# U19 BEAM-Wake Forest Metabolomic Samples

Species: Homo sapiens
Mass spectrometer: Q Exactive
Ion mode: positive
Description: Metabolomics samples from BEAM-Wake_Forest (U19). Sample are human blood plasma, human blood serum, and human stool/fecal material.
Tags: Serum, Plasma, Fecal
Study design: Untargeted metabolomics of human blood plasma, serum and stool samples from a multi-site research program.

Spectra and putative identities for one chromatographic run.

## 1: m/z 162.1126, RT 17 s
60.081,20 C3H10N+
85.029,5 C4H5O2+ (loss of C3H11NO)
102.091,6 C5H12NO+ (loss of C2H4O2)
103.039,25 C4H7O3+ (loss of C3H9N)
104.042,1
162.113,100 precursor
ID: Composition C7H16NO3+; not identified further.

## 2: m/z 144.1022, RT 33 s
69.034,7 C4H5O+ (loss of C3H9NO)
84.960,19
85.029,11 C4H5O2+ (loss of C3H9N)
99.044,15 C5H7O2+ (loss of C2H7N)
100.112,14 C6H14N+ (loss of CO2)
114.115,7
121.966,9
126.092,100 C7H12NO+ (loss of H2O)
127.095,8
144.102,23 precursor
ID: Composition C7H14NO2+; not identified further.

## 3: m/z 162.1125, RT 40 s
60.081,17 C3H10N+
80.945,4
84.960,2
85.029,7 C4H5O2+ (loss of C3H11NO)
102.091,5 C5H12NO+ (loss of C2H4O2)
103.039,24 C4H7O3+ (loss of C3H9N)
116.966,4
117.055,4 C5H9O3+ (loss of C2H7N)
139.983,17
162.113,100 precursor
ID: Composition C7H16NO3+; not identified further.

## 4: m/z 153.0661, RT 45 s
72.937,5
90.948,3
102.022,4
110.060,8 C6H8NO+ (loss of HNCO)
113.964,13
126.055,3 C6H8NO2+ (loss of HCN)
130.017,7
130.982,3
136.040,32 C7H6NO2+ (loss of NH3)
153.066,100 precursor
ID: Likely formula C7H8N2O2 ([M+H]+, ion C7H9N2O2+).
Possible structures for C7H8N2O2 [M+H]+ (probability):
  5-amino-2-hydroxybenzamide, NC(=O)c1cc(N)ccc1O: 0.20
  other: 0.80

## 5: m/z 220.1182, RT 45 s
84.960,14
93.070,9 C7H9+
111.081,10 C7H11O+
121.065,17 C8H9O+ (loss of CH9NO4)
139.076,100 C8H11O2+ (loss of CH7NO3)
149.060,22 C9H9O2+ (loss of H9NO3)
163.034,12
167.071,80 C9H11O3+ (loss of 2 H2O + NH3)
168.074,10
185.081,62 C9H13O4+ (loss of H2O + NH3)
ID: Composition C9H18NO5+; not identified further.

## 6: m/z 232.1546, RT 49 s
60.081,9 C3H10N+
85.029,100 C4H5O2+
86.032,5
164.921,5
173.081,19 C8H13O4+ (loss of C3H9N)
232.155,41 precursor
ID: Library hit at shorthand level: CAR 4:0 | C11H21NO4 | [M+H]+. Class: acylcarnitine.

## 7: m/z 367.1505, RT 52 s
130.066,25 C9H8N+
144.081,30 C10H10N+
146.060,47 C9H8NO+
156.081,29 C11H10N+
188.071,100 C11H10NO2+
229.097,82 C13H13N2O2+
258.113,28 C15H16NO3+
276.124,25 C15H18NO4+ (loss of C2H5NO3)
332.113,42 C17H18NO6+ (loss of H2O + NH3)
349.139,31
ID: C17H22N2O7, [M+H]+: 1-beta-D-Glucopyranosyl-L-tryptophan or an isomer (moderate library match). c1ccc2c(CC(N)C(=O)O)cn(C3OC(CO)C(O)C(O)C3O)c2c1. Compound class: Nucleosides, nucleotides, and analogues > Nucleoside and nucleotide analogues.

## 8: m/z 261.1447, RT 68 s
84.045,35 C4H6NO+
86.097,100 C5H12N+
87.100,5
130.050,14 C5H8NO3+
132.102,67 C6H14NO2+
142.939,5
164.921,13
198.113,14 C10H16NO3+ (loss of CH5NO2)
244.118,12 C11H18NO5+ (loss of NH3)
261.145,15 precursor
ID: gamma-Glutamylleucine, C11H20N2O5, [M+H]+, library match (level 2). SMILES CC(C)CC(NC(=O)CCC(N)C(=O)O)C(=O)O Regioisomers cannot be ruled out by MS2. Class: Organic acids and derivatives > Carboxylic acids and derivatives.

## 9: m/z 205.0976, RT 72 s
60.045,4
118.065,9 C8H8N+ (loss of C3H5NO2)
132.081,5 C9H10N+ (loss of C2H3NO2)
144.081,11 C10H10N+ (loss of CH3NO2)
146.060,79 C9H8NO+ (loss of C2H5NO)
147.064,8
159.092,8 C10H11N2+ (loss of CH2O2)
170.060,4 C11H8NO+ (loss of H2O + NH3)
188.071,100 C11H10NO2+ (loss of NH3)
189.074,12
ID: [M+H]+, C11H12N2O2, NC(Cc1c[nH]c2ccccc12)C(=O)O, Tryptophan [level 2] The spectrum does not separate it from O=C(O)CNCc1c[nH]c2ccccc12. Belongs to Organoheterocyclic compounds > Indoles and derivatives.

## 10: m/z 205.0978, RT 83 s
60.045,15
85.029,8
109.065,6
118.065,8 C8H8N+ (loss of C3H5NO2)
132.081,6 C9H10N+ (loss of C2H3NO2)
144.081,12 C10H10N+ (loss of CH3NO2)
146.060,71 C9H8NO+ (loss of C2H5NO)
159.092,8 C10H11N2+ (loss of CH2O2)
188.071,100 C11H10NO2+ (loss of NH3)
189.075,11
ID: Tryptophan, C11H12N2O2, [M+H]+, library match (level 2). SMILES NC(Cc1c[nH]c2ccccc12)C(=O)O Alternative with the same formula: O=C(O)CNCc1c[nH]c2ccccc12. Belongs to Organoheterocyclic compounds > Indoles and derivatives.

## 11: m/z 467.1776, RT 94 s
84.045,9 C4H6NO+
88.039,46 C3H6NO2+
120.081,100 C8H10N+
121.084,9
141.066,10 C6H9N2O2+
166.087,59 C9H12NO2+
169.061,17 C7H9N2O3+
281.114,16 C13H17N2O5+
284.088,13 C11H14N3O6+
394.182,6
ID: Likely formula C20H26N4O9 ([M+H]+, ion C20H27N4O9+). Likely class: Polypeptides.
Possible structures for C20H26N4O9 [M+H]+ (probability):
  NC(CCC(=O)O)C(=O)NCC(=O)NC(CC(=O)O)C(=O)NC(Cc1ccccc1)C(=O)O (in silico): 0.20
  other: 0.80

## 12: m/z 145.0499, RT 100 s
71.049,31 C4H7O+ (loss of C2H2O3)
81.034,31 C5H5O+ (loss of CH2O2 + H2O)
84.960,20
85.029,39 C4H5O2+ (loss of C2H4O2)
99.044,100 C5H7O2+ (loss of CH2O2)
100.112,64
111.044,18
122.020,34
127.039,27 C6H7O3+ (loss of H2O)
128.071,23
ID: Composition C6H9O4+; not identified further.

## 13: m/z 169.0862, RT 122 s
72.045,35
81.070,44 C6H9+ (loss of C3H4O3)
99.081,95 C6H11O+ (loss of C3H2O2)
109.065,100 C7H9O+ (loss of C2H4O2)
111.044,40 C6H7O2+ (loss of C3H6O)
123.081,50 C8H11O+ (loss of CH2O2)
124.112,19
125.108,36
128.020,21
169.086,23 precursor
ID: Composition C9H13O3+; not identified further.
Possible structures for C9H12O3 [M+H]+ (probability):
  4,4-dimethyl-3-(2-oxopropylidene)oxolan-2-one, CC(=O)C=C1C(=O)OCC1(C)C: 0.08
  Epoxyoxophorone, CC1(C)CC(=O)C2OC2(C)C1=O: 0.04
  other: 0.88

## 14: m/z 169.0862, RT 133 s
79.054,17 C6H7+ (loss of C3H6O3)
81.070,41 C6H9+ (loss of C3H4O3)
95.086,44 C7H11+ (loss of C2H2O3)
109.065,89 C7H9O+ (loss of C2H4O2)
111.044,19 C6H7O2+ (loss of C3H6O)
123.081,100 C8H11O+ (loss of CH2O2)
125.060,12 C7H9O2+ (loss of C2H4O)
137.060,45 C8H9O2+ (loss of CH4O)
151.076,23 C9H11O2+ (loss of H2O)
169.086,34 precursor
ID: Composition C9H13O3+; not identified further.

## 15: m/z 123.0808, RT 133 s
56.965,21
67.055,7 C5H7+ (loss of C3H4O)
70.013,25
79.018,68 C5H3O+ (loss of C3H8)
79.054,13 C6H7+ (loss of C2H4O)
88.023,25
95.086,21 C7H11+ (loss of CO)
96.044,8
100.025,15
123.081,100 precursor
ID: Likely formula C8H10O ([M+H]+, ion C8H11O+).

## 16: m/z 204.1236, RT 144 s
79.054,8 C6H7+
81.070,20 C6H9+
95.086,20 C7H11+
123.081,100 C8H11O+ (loss of CH7NO3)
124.084,8
141.091,37 C8H13O2+ (loss of CH5NO2)
151.076,32 C9H11O2+ (loss of 2 H2O + NH3)
169.086,36 C9H13O3+ (loss of H2O + NH3)
187.097,72 C9H15O4+ (loss of NH3)
188.100,9
ID: Composition C9H18NO4+; not identified further.

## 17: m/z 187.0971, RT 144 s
79.054,12 C6H7+
81.070,28 C6H9+
95.086,38 C7H11+ (loss of C2H4O4)
105.070,11 C8H9+ (loss of CH6O4)
123.081,100 C8H11O+ (loss of CH2O2 + H2O)
124.084,10
141.091,16 C8H13O2+ (loss of CH2O2)
151.076,20 C9H11O2+ (loss of 2 H2O)
169.086,7 C9H13O3+ (loss of H2O)
187.097,8 precursor
ID: Composition C9H15O4+; not identified further.

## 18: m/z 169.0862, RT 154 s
81.070,40 C6H9+ (loss of C3H4O3)
95.086,56 C7H11+ (loss of C2H2O3)
100.112,14
109.065,69 C7H9O+ (loss of C2H4O2)
111.044,25 C6H7O2+ (loss of C3H6O)
123.081,100 C8H11O+ (loss of CH2O2)
124.112,23
125.108,31
151.075,17 C9H11O2+ (loss of H2O)
169.086,65 precursor
ID: Composition C9H13O3+; not identified further.

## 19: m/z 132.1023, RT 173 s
69.070,4
70.066,5 C4H8N+ (loss of C2H6O2)
72.081,4 C4H10N+ (loss of C2H4O2)
86.097,100 C5H12N+ (loss of CH2O2)
87.100,6
88.004,18
89.002,10
97.010,5
115.964,5
132.102,4 precursor
ID: Likely formula C6H13NO2 ([M+H]+, ion C6H14NO2+). Likely class: Carboxylic acids and derivatives.
Possible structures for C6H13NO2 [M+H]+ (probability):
  Leucine, CC(C)CC(N)C(=O)O: 0.13
  Isoleucine, CCC(C)C(N)C(=O)O: 0.06
  Norleucine, CCCCC(N)C(=O)O: 0.04
  other: 0.77

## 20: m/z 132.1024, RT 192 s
69.070,4
72.081,5 C4H10N+ (loss of C2H4O2)
86.097,100 C5H12N+ (loss of CH2O2)
87.100,6
88.004,29
89.002,18
97.010,15
98.007,7
115.964,7
117.960,3
ID: Likely formula C6H13NO2 ([M+H]+, ion C6H14NO2+). Likely class: Carboxylic acids and derivatives.
Possible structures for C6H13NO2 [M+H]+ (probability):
  Leucine, CC(C)CC(N)C(=O)O: 0.13
  Isoleucine, CCC(C)C(N)C(=O)O: 0.06
  Norleucine, CCCCC(N)C(=O)O: 0.04
  other: 0.77

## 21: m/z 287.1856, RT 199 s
85.029,100 C4H5O2+
86.032,7
90.977,13
119.086,14 C9H11+
137.097,20 C9H13O+
147.117,20 C11H15+
201.113,28 C10H17O4+ (loss of C5H10O)
229.143,16 C12H21O4+ (loss of C3H6O)
269.175,23 C15H25O4+ (loss of H2O)
271.112,12
ID: Likely formula C15H26O5 ([M+H]+, ion C15H27O5+).

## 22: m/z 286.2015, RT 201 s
60.081,14 C3H10N+
85.029,100 C4H5O2+
112.076,8 C6H10NO+
125.097,6 C8H13O+
147.117,12 C11H15+
193.087,24
227.128,16 C12H19O4+ (loss of C3H9N)
229.144,7 C12H21O4+ (loss of C3H7N)
251.128,7
286.202,43 precursor
ID: CAR 8:1, C15H27NO4, [M+H]+; acylcarnitine by its class-specific fragments. Double-bond position and branching are not determined.

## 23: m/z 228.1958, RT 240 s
55.055,25 C4H7+
67.055,31 C5H7+
81.070,47 C6H9+
83.086,52 C6H11+
95.086,100 C7H11+
97.101,58 C7H13+
109.101,62 C8H13+
125.096,35 C8H13O+
175.148,62 C13H19+ (loss of 2 H2O + NH3)
193.159,25 C13H21O+ (loss of H2O + NH3)
ID: Composition C13H26NO2+; not identified further. Likely class: Fatty Acyls.

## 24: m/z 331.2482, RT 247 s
69.070,38 C5H9+
85.101,29 C6H13+
97.101,52 C7H13+
125.096,69 C8H13O+
171.102,34 C9H15O3+
189.113,57 C9H17O4+
229.144,66 C12H21O4+
257.175,32 C14H25O4+ (loss of C4H10O)
295.227,42 C18H31O3+ (loss of 2 H2O)
315.217,100 C17H31O5+ (loss of CH4)
ID: Likely formula C18H34O5 ([M+H]+, ion C18H35O5+).

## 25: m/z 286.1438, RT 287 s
112.076,7 C6H10NO+
135.044,21 C8H7O2+
173.060,5 C11H9O2+
191.107,25
201.055,100 C12H9O3+ (loss of C5H11N)
202.059,13
205.123,16
217.123,11
245.154,8
286.144,69 precursor
ID: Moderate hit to Piperine, O=C(C=CC=Cc1ccc2c(c1)OCO2)N1CCCCC1; C17H19NO3 as [M+H]+. The formula is firmer than the structure. Class: Alkaloids and derivatives.

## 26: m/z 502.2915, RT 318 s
120.966,30
145.998,11 C2H6NNaO3P+
195.004,18 C3H9NaO6P+
339.290,34 C21H39O3+
340.293,12
441.238,37 C21H39NaO6P+ (loss of C2H7NO)
442.240,9
459.249,100 C21H41NaO7P+ (loss of C2H5N)
460.252,27
502.291,20 precursor
ID: Lipid LPE 18:1 (C23H46NO7P, [M+Na]+), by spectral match. Compound class: lysophosphatidylethanolamine.

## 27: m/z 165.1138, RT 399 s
59.061,10 C2H7N2+
83.061,17 C4H7N2+ (loss of C4H6N2)
84.960,5
107.061,17 C6H7N2+ (loss of C2H6N2)
120.081,16
124.087,100 C6H10N3+ (loss of C2H3N)
125.071,10
125.083,11 C5H9N4+ (loss of C3H4)
148.087,28 C8H10N3+ (loss of NH3)
165.114,23 precursor
ID: Composition C8H13N4+; not identified further.

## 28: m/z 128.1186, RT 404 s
59.061,17 C2H7N2+ (loss of C4H7N)
60.045,7
70.065,46 C4H8N+ (loss of C2H6N2)
82.065,12 C5H8N+ (loss of CH6N2)
83.061,6 C4H7N2+ (loss of C2H7N)
85.076,27 C4H9N2+ (loss of C2H5N)
86.007,11
111.092,100 C6H11N2+ (loss of NH3)
112.095,7
128.119,12 precursor
ID: Composition C6H14N3+; not identified further.
Possible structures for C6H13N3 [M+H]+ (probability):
  2-(2-methyl-4,5-dihydroimidazol-1-yl)ethanamine, CC1=NCCN1CCN: 0.10
  other: 0.90

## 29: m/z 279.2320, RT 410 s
67.055,71 C5H7+
69.070,14 C5H9+
81.070,100 C6H9+
90.977,21
95.086,90 C7H11+
107.086,13 C8H11+
109.101,34 C8H13+
123.117,21 C9H15+
173.133,16
279.232,27 precursor
ID: Composition C18H31O2+; not identified further. Likely class: Fatty Acyls.

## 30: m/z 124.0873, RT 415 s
56.050,1 C3H6N+ (loss of C3H4N2)
68.050,1 C4H6N+ (loss of C2H4N2)
81.045,2 C4H5N2+ (loss of C2H5N)
82.053,6
83.061,12 C4H7N2+ (loss of C2H3N)
84.045,8
96.068,1
97.076,1 C5H9N2+ (loss of HCN)
107.061,3 C6H7N2+ (loss of NH3)
124.087,100 precursor
ID: Composition C6H10N3+; not identified further.
